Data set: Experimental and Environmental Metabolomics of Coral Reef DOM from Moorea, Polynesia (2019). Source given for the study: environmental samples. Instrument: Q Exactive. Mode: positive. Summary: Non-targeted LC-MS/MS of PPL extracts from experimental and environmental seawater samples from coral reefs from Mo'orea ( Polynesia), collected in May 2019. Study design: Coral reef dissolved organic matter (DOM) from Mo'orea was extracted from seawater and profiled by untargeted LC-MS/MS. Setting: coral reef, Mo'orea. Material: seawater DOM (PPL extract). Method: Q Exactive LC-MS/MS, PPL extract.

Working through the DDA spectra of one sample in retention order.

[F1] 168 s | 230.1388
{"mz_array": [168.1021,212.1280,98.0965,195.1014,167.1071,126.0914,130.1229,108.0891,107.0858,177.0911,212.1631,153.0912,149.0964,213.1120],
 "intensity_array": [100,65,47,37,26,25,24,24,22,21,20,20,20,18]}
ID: Composition C11H20NO4+; not identified further. Estimated probability 0.99.
Peak formulas, by exact mass: m/z 213.1120 C11H17O4+ (NH3 lost); m/z 212.1280 C11H18NO3+ (H2O lost); m/z 195.1014 C11H15O3+ (H2O + NH3 lost); m/z 177.0911 C11H13O2+ (2 H2O + NH3 lost); m/z 168.1021 C9H14NO2+ (C2H6O2 lost); m/z 167.1071 C10H15O2+ (CH5NO2 lost); m/z 153.0912 C9H13O2+ (C2H7NO2 lost); m/z 149.0964 C10H13O+ (CH7NO3 lost); m/z 130.1229 C7H16NO+; m/z 126.0914 C7H12NO+; m/z 107.0858 C8H11+; m/z 98.0965 C6H12N+

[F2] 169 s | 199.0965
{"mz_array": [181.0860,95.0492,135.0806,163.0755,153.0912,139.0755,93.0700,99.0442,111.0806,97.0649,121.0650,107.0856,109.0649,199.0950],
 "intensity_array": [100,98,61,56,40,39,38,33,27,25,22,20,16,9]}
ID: Ion C10H15O4+, likely [M+H]+ of C10H14O4; structure open. Estimated probability 0.86.
Peak formulas, by exact mass: m/z 199.0950 precursor; m/z 181.0860 C10H13O3+ (H2O lost); m/z 163.0755 C10H11O2+ (2 H2O lost); m/z 153.0912 C9H13O2+ (CH2O2 lost); m/z 139.0755 C8H11O2+ (C2H4O2 lost); m/z 135.0806 C9H11O+ (CH2O2 + H2O lost); m/z 121.0650 C8H9O+ (C2H6O3 lost); m/z 111.0806 C7H11O+ (C3H4O3 lost); m/z 109.0649 C7H9O+ (C3H6O3 lost); m/z 107.0856 C8H11+ (C2H4O4 lost); m/z 99.0442 C5H7O2+; m/z 97.0649 C6H9O+; m/z 95.0492 C6H7O+; m/z 93.0700 C7H9+

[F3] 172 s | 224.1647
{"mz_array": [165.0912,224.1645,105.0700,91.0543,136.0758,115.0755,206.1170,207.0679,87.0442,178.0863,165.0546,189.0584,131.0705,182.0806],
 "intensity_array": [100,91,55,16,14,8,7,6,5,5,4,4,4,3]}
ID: Composition C13H22NO2+; not identified further. Estimated probability 1.00.
Peak formulas, by exact mass: m/z 224.1645 precursor; m/z 165.0912 C10H13O2+ (C3H9N lost); m/z 136.0758 C8H10NO+ (C5H12O lost); m/z 115.0755 C6H11O2+; m/z 105.0700 C8H9+; m/z 91.0543 C7H7+; m/z 87.0442 C4H7O2+

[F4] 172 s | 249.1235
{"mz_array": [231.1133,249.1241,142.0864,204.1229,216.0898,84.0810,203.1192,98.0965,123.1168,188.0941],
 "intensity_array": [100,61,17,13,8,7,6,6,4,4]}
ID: Composition C13H17N2O3+; not identified further. Estimated probability 1.00.
Ranked candidates for C13H16N2O3 [M+H]+: CC1=C(N2CC2)C(=O)C(CCO)=C(N2CC2)C1=O 0.06; Cc1c(CO)c2c(n1C)C(=O)C=C(N(C)C)C2=O 0.06; something else 0.88
Peak formulas, by exact mass: m/z 249.1241 precursor; m/z 231.1133 C13H15N2O2+ (H2O lost); m/z 142.0864 C7H12NO2+; m/z 123.1168 C9H15+; m/z 98.0965 C6H12N+; m/z 84.0810 C5H10N+

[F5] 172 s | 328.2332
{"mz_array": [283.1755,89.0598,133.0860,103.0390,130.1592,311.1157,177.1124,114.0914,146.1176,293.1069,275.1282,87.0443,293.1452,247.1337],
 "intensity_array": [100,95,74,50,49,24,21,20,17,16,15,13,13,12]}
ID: Composition C14H34NO7+; not identified further. Estimated probability 0.95.
Peak formulas, by exact mass: m/z 283.1755 C12H27O7+ (C2H7N lost); m/z 177.1124 C8H17O4+; m/z 103.0390 C4H7O3+; m/z 89.0598 C4H9O2+; m/z 87.0443 C4H7O2+

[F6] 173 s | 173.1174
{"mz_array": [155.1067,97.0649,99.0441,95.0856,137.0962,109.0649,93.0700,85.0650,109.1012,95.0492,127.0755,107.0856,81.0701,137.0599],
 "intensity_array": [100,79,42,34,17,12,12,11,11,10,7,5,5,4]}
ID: Ion C9H17O3+, likely [M+H]+ of C9H16O3; structure open. Estimated probability 0.97.
Peak formulas, by exact mass: m/z 155.1067 C9H15O2+ (H2O lost); m/z 137.0962 C9H13O+ (2 H2O lost); m/z 127.0755 C7H11O2+ (C2H6O lost); m/z 109.1012 C8H13+ (CH2O2 + H2O lost); m/z 109.0649 C7H9O+ (C2H8O2 lost); m/z 107.0856 C8H11+ (CH6O3 lost); m/z 99.0441 C5H7O2+ (C4H10O lost); m/z 97.0649 C6H9O+ (C3H8O2 lost); m/z 95.0856 C7H11+ (C2H6O3 lost); m/z 95.0492 C6H7O+ (C3H10O2 lost); m/z 93.0700 C7H9+ (C2H8O3 lost); m/z 85.0650 C5H9O+ (C4H8O2 lost); m/z 81.0701 C6H9+ (C3H8O3 lost)

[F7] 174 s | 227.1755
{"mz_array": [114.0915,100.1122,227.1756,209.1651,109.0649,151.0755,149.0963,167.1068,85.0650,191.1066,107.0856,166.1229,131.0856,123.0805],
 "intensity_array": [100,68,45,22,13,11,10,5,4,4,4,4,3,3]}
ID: Composition C12H23N2O2+; not identified further. Estimated probability 0.99.
Peak formulas, by exact mass: m/z 227.1756 precursor; m/z 209.1651 C12H21N2O+ (H2O lost); m/z 167.1068 C10H15O2+ (C2H8N2 lost); m/z 149.0963 C10H13O+ (C2H10N2O lost); m/z 114.0915 C6H12NO+; m/z 109.0649 C7H9O+; m/z 100.1122 C6H14N+; m/z 85.0650 C5H9O+

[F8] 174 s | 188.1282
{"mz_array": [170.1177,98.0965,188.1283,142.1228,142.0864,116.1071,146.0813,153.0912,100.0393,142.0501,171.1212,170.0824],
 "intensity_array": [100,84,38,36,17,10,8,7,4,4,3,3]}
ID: Composition C9H18NO3+; not identified further. Estimated probability 1.00.
Peak formulas, by exact mass: m/z 188.1283 precursor; m/z 170.1177 C9H16NO2+ (H2O lost); m/z 153.0912 C9H13O2+ (H2O + NH3 lost); m/z 146.0813 C6H12NO3+ (C3H6 lost); m/z 142.1228 C8H16NO+ (CH2O2 lost); m/z 142.0864 C7H12NO2+ (C2H6O lost); m/z 116.1071 C6H14NO+ (C3H4O2 lost); m/z 100.0393 C4H6NO2+ (C5H12O lost); m/z 98.0965 C6H12N+ (C3H6O3 lost)

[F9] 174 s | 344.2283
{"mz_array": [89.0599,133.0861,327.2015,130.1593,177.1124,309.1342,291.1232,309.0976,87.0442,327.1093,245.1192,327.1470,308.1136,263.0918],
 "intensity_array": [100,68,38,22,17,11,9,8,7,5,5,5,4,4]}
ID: Composition C14H34NO8+; not identified further. Estimated probability 1.00.
Peak formulas, by exact mass: m/z 327.2015 C14H31O8+ (NH3 lost); m/z 177.1124 C8H17O4+; m/z 89.0599 C4H9O2+; m/z 87.0442 C4H7O2+

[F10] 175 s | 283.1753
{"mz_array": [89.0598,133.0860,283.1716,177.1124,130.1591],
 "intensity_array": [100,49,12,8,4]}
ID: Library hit: Hexaethylene glycol; C12H26O7; [M+H]+; OCCOCCOCCOCCOCCOCCO. May be an in-source fragment of F5.
Peak formulas, by exact mass: m/z 177.1124 C8H17O4+; m/z 89.0598 C4H9O2+

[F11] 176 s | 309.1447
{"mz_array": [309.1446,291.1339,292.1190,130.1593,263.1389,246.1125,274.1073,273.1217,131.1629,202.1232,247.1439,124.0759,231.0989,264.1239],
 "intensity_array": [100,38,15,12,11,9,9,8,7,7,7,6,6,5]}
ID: Composition C15H21N2O5+; not identified further. Estimated probability 0.99.
Peak formulas, by exact mass: m/z 309.1446 precursor; m/z 292.1190 C15H18NO5+ (NH3 lost); m/z 291.1339 C15H19N2O4+ (H2O lost); m/z 274.1073 C15H16NO4+ (H2O + NH3 lost); m/z 264.1239 C14H18NO4+ (CH3NO lost); m/z 263.1389 C14H19N2O3+ (CH2O2 lost); m/z 247.1439 C14H19N2O2+ (CH2O3 lost); m/z 246.1125 C14H16NO3+ (CH5NO2 lost); m/z 202.1232 C13H16NO+; m/z 124.0759 C7H10NO+

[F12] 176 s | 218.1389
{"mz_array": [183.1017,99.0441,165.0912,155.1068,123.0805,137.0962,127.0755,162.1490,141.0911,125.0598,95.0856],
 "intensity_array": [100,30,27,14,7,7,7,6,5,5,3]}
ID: Composition C10H20NO4+; not identified further. Estimated probability 1.00.
Peak formulas, by exact mass: m/z 183.1017 C10H15O3+ (H2O + NH3 lost); m/z 165.0912 C10H13O2+ (2 H2O + NH3 lost); m/z 162.1490 C8H20NO2+ (C2O2 lost); m/z 155.1068 C9H15O2+ (CH5NO2 lost); m/z 141.0911 C8H13O2+ (C2H7NO2 lost); m/z 137.0962 C9H13O+ (CH7NO3 lost); m/z 127.0755 C7H11O2+ (C3H9NO2 lost); m/z 125.0598 C7H9O2+ (C3H11NO2 lost); m/z 99.0441 C5H7O2+

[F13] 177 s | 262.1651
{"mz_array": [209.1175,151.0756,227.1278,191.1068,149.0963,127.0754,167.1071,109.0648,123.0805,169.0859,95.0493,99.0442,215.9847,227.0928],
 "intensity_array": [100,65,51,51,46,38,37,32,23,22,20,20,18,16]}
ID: Ion C12H24NO5+, likely [M+NH4]+ of C12H20O5; structure open. Estimated probability 0.98.
Peak formulas, by exact mass: m/z 227.1278 C12H19O4+ (H2O + NH3 lost); m/z 209.1175 C12H17O3+ (2 H2O + NH3 lost); m/z 191.1068 C12H15O2+ (H9NO3 lost); m/z 169.0859 C9H13O3+ (C3H11NO2 lost); m/z 167.1071 C10H15O2+ (C2H9NO3 lost); m/z 151.0756 C9H11O2+; m/z 149.0963 C10H13O+; m/z 127.0754 C7H11O2+; m/z 109.0648 C7H9O+; m/z 99.0442 C5H7O2+; m/z 95.0493 C6H7O+

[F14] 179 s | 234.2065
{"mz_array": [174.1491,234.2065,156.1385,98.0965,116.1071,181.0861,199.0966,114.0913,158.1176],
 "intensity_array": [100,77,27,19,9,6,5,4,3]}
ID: Composition C12H28NO3+; not identified further. Class: Organooxygen compounds. Estimated probability 1.00.
Peak formulas, by exact mass: m/z 234.2065 precursor; m/z 174.1491 C9H20NO2+ (C3H8O lost); m/z 156.1385 C9H18NO+ (C3H10O2 lost); m/z 116.1071 C6H14NO+; m/z 98.0965 C6H12N+

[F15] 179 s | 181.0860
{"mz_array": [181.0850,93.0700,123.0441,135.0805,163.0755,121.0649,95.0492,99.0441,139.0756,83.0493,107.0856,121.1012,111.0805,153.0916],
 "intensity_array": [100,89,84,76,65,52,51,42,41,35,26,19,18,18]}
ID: Composition C10H13O3+; not identified further. Estimated probability 1.00.
Peak formulas, by exact mass: m/z 181.0850 precursor; m/z 163.0755 C10H11O2+ (H2O lost); m/z 153.0916 C9H13O2+ (CO lost); m/z 139.0756 C8H11O2+ (C2H2O lost); m/z 135.0805 C9H11O+ (CH2O2 lost); m/z 123.0441 C7H7O2+ (C3H6O lost); m/z 121.0649 C8H9O+ (C2H4O2 lost); m/z 111.0805 C7H11O+ (C3H2O2 lost); m/z 107.0856 C8H11+ (C2H2O3 lost); m/z 99.0441 C5H7O2+ (C5H6O lost); m/z 95.0492 C6H7O+ (C4H6O2 lost); m/z 93.0700 C7H9+ (C3H4O3 lost); m/z 83.0493 C5H7O+ (C5H6O2 lost)

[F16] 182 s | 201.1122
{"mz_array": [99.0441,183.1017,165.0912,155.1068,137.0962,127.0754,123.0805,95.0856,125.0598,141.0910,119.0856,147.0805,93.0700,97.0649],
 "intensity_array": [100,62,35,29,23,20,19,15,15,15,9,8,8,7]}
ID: Composition C10H17O4+; not identified further. Estimated probability 1.00.
Peak formulas, by exact mass: m/z 183.1017 C10H15O3+ (H2O lost); m/z 165.0912 C10H13O2+ (2 H2O lost); m/z 155.1068 C9H15O2+ (CH2O2 lost); m/z 147.0805 C10H11O+ (3 H2O lost); m/z 141.0910 C8H13O2+ (C2H4O2 lost); m/z 137.0962 C9H13O+ (CH2O2 + H2O lost); m/z 127.0754 C7H11O2+ (C3H6O2 lost); m/z 125.0598 C7H9O2+ (C3H8O2 lost); m/z 119.0856 C9H11+ (CH6O4 lost); m/z 99.0441 C5H7O2+; m/z 97.0649 C6H9O+; m/z 95.0856 C7H11+; m/z 93.0700 C7H9+

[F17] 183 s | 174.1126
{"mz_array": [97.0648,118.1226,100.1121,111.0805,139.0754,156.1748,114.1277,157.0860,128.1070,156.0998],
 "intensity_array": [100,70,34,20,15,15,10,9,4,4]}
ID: Composition C8H16NO3+; not identified further. Estimated probability 1.00.
Peak formulas, by exact mass: m/z 157.0860 C8H13O3+ (NH3 lost); m/z 139.0754 C8H11O2+ (H2O + NH3 lost); m/z 111.0805 C7H11O+ (CH5NO2 lost); m/z 97.0648 C6H9O+ (C2H7NO2 lost)

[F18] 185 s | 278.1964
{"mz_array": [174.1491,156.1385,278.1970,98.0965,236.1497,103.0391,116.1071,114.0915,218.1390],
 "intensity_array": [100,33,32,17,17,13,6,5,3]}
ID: Composition C13H28NO5+; not identified further. Estimated probability 0.97.
Peak formulas, by exact mass: m/z 278.1970 precursor; m/z 236.1497 C10H22NO5+ (C3H6 lost); m/z 174.1491 C9H20NO2+; m/z 156.1385 C9H18NO+; m/z 116.1071 C6H14NO+; m/z 114.0915 C6H12NO+; m/z 103.0391 C4H7O3+; m/z 98.0965 C6H12N+

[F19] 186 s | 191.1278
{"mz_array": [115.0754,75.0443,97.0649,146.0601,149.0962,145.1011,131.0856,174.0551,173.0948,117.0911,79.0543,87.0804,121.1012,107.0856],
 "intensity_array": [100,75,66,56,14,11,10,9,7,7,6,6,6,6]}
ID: Composition C9H19O4+; not identified further. Estimated probability 1.00.
Peak formulas, by exact mass: m/z 117.0911 C6H13O2+ (C3H6O2 lost); m/z 115.0754 C6H11O2+ (C3H8O2 lost); m/z 107.0856 C8H11+ (CH8O4 lost); m/z 97.0649 C6H9O+ (C3H10O3 lost); m/z 87.0804 C5H11O+; m/z 79.0543 C6H7+; m/z 75.0443 C3H7O2+

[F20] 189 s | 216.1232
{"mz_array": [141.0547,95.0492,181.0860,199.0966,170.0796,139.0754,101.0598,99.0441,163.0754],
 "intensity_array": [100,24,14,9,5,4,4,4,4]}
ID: Ion C10H18NO4+, likely [M+NH4]+ of C10H14O4; structure open. Estimated probability 0.99.
Peak formulas, by exact mass: m/z 199.0966 C10H15O4+ (NH3 lost); m/z 181.0860 C10H13O3+ (H2O + NH3 lost); m/z 141.0547 C7H9O3+ (C3H9NO lost); m/z 139.0754 C8H11O2+ (C2H7NO2 lost); m/z 95.0492 C6H7O+
